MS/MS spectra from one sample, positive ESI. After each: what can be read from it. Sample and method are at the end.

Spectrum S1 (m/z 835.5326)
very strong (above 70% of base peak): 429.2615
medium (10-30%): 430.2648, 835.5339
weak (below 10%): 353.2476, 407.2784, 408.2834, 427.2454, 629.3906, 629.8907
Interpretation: Composition C48H76NaO10+; not identified further. Class: Steroids and steroid derivatives. Confidence 1.00. Elutes at 263 s.
Fragment ions: m/z 835.5339 C48H76NaO10+ (precursor) | m/z 429.2615 C24H38NaO5+ | m/z 427.2454 C24H36NaO5+ | m/z 353.2476 C24H33O2+

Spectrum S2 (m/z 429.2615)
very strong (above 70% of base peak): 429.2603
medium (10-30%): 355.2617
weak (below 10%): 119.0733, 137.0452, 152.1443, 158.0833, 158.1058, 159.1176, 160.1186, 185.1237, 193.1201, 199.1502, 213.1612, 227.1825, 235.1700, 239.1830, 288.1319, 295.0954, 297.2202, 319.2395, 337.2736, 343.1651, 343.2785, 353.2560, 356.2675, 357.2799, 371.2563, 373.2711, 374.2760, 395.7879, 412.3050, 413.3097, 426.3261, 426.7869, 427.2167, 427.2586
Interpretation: Composition C24H38NaO5+; not identified further. Confidence 0.97. Elutes at 278 s.
Fragment ions: m/z 429.2603 C24H38NaO5+ (precursor) | m/z 373.2711 C22H38NaO3+ loss of C2O2 | m/z 371.2563 C22H36NaO3+ loss of C2H2O2 | m/z 355.2617 C22H36NaO2+ loss of C2H2O3 | m/z 337.2736 C21H37O3+ loss of C3HNaO2 | m/z 297.2202 C19H30NaO+ | m/z 235.1700 C15H23O2+ | m/z 193.1201 C10H18NaO2+ | m/z 159.1176 C12H15+ | m/z 137.0452 C4H9O5+

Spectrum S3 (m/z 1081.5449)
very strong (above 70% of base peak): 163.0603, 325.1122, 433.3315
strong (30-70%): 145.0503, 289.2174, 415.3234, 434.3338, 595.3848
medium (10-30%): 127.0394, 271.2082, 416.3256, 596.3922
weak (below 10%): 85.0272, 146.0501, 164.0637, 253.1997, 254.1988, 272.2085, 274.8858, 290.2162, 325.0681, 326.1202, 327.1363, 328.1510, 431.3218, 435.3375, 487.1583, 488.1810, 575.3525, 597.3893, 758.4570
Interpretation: Composition C51H85O24+; not identified further. Class: Steroids and steroid derivatives. Confidence 0.99. Elutes at 295 s.
Fragment ions: m/z 596.3922 C33H56O9+• | m/z 595.3848 C33H55O9+ | m/z 433.3315 C27H45O4+ | m/z 289.2174 C19H29O2+ | m/z 163.0603 C6H11O5+ | m/z 145.0503 C6H9O4+ | m/z 127.0394 C6H7O3+

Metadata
Sample origin: Homo sapiens
Instrument: maXis impact HD
Study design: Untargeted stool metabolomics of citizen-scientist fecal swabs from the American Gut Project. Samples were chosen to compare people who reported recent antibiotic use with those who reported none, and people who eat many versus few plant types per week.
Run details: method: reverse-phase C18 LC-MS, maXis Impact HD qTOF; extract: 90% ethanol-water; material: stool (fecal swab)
Project: American Gut Phase 1 - Metabolomics
Tags: human, stool, fecal, metabolome
Accession: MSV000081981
